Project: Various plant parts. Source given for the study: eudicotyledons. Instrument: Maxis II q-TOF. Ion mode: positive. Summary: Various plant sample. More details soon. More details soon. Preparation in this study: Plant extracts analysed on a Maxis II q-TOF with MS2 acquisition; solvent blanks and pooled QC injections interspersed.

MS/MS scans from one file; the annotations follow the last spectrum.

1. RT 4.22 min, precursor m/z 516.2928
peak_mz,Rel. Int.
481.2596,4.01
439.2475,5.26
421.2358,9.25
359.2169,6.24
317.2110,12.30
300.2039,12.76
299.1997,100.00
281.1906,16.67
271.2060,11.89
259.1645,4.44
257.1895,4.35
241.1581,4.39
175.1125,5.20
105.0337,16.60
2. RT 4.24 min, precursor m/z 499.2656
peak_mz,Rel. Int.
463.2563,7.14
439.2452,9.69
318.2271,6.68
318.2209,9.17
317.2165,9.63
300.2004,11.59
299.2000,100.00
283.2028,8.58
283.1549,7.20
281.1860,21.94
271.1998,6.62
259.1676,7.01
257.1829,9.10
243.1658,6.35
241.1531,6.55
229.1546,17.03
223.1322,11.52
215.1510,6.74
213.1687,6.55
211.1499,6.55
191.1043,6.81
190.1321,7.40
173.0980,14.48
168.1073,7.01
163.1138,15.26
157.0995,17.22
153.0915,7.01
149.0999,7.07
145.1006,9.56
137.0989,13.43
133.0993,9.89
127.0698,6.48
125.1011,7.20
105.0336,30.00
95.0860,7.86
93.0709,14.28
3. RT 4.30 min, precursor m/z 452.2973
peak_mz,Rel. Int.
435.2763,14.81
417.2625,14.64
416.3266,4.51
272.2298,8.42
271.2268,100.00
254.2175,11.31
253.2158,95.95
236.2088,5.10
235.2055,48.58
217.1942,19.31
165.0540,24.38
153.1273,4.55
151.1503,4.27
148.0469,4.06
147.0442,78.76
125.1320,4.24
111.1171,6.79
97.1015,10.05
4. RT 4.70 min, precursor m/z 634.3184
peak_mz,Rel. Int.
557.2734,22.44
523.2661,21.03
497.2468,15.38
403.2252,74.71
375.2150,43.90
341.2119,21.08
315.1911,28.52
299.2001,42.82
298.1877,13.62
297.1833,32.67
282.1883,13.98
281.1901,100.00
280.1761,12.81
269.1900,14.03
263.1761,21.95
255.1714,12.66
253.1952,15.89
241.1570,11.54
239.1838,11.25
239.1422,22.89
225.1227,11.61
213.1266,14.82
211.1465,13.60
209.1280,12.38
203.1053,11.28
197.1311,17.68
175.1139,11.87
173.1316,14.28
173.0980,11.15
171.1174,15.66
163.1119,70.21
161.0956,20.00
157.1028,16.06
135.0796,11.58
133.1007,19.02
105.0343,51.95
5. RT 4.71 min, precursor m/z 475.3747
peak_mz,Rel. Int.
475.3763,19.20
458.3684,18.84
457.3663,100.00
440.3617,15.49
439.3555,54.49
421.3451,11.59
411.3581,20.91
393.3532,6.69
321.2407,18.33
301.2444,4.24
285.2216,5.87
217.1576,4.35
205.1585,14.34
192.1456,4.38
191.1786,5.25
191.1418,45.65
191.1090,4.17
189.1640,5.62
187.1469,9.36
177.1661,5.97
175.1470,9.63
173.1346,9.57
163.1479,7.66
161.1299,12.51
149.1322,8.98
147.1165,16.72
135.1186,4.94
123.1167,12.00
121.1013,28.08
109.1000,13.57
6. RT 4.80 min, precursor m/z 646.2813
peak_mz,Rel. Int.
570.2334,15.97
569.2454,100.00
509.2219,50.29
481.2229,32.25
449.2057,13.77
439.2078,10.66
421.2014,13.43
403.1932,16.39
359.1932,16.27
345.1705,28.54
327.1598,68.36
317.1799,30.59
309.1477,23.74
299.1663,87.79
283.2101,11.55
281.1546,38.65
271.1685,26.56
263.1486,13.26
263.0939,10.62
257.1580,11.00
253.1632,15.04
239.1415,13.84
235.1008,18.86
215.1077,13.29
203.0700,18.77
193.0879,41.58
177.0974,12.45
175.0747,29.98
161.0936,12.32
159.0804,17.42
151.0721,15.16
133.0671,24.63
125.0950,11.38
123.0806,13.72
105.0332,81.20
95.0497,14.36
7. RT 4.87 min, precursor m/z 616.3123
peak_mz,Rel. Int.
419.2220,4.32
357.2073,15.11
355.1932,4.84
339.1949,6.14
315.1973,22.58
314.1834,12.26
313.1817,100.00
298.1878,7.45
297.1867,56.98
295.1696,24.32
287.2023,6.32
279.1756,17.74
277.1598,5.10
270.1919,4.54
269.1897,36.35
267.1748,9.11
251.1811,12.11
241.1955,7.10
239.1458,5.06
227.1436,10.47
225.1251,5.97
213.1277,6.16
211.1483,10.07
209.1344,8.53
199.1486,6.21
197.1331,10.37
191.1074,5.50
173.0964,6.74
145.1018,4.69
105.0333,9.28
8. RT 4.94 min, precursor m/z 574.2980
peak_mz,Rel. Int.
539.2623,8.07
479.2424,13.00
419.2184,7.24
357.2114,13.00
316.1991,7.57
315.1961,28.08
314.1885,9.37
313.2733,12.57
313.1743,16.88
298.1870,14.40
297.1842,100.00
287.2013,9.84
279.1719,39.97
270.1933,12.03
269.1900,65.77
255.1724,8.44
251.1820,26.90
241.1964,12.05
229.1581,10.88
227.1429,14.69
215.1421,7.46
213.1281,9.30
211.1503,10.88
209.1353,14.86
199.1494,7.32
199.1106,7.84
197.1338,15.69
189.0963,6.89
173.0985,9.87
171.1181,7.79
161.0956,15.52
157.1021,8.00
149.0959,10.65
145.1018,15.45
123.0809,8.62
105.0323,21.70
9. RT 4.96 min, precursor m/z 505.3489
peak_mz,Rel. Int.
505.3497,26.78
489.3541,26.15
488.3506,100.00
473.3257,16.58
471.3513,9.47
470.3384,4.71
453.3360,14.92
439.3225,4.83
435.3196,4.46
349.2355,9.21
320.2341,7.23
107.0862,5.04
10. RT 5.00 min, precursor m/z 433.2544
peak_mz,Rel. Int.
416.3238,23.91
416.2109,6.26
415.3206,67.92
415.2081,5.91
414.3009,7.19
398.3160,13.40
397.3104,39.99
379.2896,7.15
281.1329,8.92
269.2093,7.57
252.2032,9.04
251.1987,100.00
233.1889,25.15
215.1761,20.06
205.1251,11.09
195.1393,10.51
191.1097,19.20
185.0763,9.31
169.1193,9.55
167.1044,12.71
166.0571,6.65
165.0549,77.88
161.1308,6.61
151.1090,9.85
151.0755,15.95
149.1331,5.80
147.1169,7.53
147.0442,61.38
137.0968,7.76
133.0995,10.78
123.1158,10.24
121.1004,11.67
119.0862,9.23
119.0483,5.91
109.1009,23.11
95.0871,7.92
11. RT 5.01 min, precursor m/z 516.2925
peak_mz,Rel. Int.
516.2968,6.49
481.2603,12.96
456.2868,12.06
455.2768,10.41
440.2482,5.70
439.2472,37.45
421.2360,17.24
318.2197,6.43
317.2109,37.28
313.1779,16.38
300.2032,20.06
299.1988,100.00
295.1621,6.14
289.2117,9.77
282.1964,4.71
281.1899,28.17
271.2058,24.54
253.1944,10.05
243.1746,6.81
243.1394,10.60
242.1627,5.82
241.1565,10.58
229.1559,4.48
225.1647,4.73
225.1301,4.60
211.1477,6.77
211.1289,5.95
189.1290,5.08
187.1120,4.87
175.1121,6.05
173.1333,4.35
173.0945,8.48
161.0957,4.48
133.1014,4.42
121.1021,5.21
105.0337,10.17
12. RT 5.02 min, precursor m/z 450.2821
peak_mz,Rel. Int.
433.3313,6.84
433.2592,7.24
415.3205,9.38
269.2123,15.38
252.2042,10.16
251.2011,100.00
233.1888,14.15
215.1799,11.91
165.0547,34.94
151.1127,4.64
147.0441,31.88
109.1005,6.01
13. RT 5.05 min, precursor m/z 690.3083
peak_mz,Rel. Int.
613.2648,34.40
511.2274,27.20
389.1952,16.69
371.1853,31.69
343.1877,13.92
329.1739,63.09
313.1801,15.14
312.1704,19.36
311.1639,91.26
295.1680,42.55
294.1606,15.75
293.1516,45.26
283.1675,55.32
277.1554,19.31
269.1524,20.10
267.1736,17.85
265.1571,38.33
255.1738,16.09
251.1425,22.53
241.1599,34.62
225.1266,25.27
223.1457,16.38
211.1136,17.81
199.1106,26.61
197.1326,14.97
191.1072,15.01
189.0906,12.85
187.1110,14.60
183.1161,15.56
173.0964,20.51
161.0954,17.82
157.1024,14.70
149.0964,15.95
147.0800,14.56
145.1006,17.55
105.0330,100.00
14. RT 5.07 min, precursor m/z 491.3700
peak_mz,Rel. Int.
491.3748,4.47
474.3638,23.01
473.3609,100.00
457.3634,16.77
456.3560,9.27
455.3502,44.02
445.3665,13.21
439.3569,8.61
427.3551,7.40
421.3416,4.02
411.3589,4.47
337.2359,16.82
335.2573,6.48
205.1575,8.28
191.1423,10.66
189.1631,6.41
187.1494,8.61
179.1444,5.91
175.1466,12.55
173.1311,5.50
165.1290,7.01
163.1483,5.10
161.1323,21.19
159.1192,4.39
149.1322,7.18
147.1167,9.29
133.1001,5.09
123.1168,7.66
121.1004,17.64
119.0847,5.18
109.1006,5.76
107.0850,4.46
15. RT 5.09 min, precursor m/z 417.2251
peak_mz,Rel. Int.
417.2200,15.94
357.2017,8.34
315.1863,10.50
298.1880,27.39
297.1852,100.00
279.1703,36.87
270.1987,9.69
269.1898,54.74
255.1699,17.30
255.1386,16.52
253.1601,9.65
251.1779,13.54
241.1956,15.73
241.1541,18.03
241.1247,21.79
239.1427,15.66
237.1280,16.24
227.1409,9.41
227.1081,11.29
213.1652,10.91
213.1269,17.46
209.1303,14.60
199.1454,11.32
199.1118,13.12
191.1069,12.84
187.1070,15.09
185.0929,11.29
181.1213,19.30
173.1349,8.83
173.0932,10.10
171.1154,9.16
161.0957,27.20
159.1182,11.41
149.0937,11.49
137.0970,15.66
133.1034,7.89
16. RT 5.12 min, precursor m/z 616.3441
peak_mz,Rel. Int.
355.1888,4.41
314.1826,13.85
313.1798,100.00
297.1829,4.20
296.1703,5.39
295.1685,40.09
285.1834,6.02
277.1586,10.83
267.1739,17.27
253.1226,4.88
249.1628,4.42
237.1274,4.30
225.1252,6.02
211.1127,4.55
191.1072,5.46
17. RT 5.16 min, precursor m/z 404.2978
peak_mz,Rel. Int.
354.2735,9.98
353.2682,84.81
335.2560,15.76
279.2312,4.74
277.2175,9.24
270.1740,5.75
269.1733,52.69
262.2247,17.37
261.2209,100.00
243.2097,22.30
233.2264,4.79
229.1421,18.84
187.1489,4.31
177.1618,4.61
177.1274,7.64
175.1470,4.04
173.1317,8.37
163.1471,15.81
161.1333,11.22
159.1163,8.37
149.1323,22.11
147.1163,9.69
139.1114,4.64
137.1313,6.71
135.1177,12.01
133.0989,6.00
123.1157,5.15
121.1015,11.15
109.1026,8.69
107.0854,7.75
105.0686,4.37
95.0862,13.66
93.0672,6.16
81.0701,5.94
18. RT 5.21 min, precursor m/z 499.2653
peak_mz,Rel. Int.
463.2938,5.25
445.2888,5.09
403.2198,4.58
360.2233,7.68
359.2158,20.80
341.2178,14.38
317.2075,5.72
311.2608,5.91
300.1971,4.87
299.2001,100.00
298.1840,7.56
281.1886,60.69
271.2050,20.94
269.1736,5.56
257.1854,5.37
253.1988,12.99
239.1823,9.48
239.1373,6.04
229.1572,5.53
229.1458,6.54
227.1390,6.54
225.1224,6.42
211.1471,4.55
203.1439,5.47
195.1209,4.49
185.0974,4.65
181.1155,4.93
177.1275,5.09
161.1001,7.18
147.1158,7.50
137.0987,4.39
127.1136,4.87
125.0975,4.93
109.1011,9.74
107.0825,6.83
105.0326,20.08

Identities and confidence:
1 (516.2928): C29H42NO7+; most likely C29H38O7 as [M+NH4]+. No structure assigned.
2 (499.2656): The ion is C29H39O7+.
3 (452.2973): C25H42NO6+; most likely C25H38O6 as [M+NH4]+. No structure assigned.
4 (634.3184): C33H48NO11+; most likely C33H44O11 as [M+NH4]+. No structure assigned.
5 (475.3747): The ion is C30H51O4+.
6 (646.2813): The ion is C33H44NO12+.
7 (616.3123): The ion is C33H46NO10+.
8 (574.2980): C31H44NO9+; most likely C31H40O9 as [M+NH4]+. No structure assigned.
Possible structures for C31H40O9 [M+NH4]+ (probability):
0.22 CC(=O)OC1CC(O)C(C)=CC2C(OC(=O)c3ccccc3)C(C)CC2(OC(C)=O)C(=O)C(C)=CC(O)C1(C)C
0.78 none of these
9 (505.3489): C30H49O6+; most likely C30H48O6 as [M+H]+. No structure assigned.
10 (433.2544): The ion is C25H37O6+. Another ion of the same compound would help confirm this.
11 (516.2925): C29H42NO7+; most likely C29H38O7 as [M+NH4]+. No structure assigned.
12 (450.2821): C25H40NO6+; most likely C25H36O6 as [M+NH4]+. No structure assigned.
13 (690.3083): The ion is C35H48NO13+.
14 (491.3700): Tentative composition C30H51O5+.
15 (417.2251): The ion is C24H33O6+.
16 (616.3441): C34H50NO9+; most likely C34H46O9 as [M+NH4]+. No structure assigned.
17 (404.2978): C21H42NO6+; most likely C21H38O6 as [M+NH4]+. No structure assigned.
18 (499.2653): The ion is C29H39O7+.
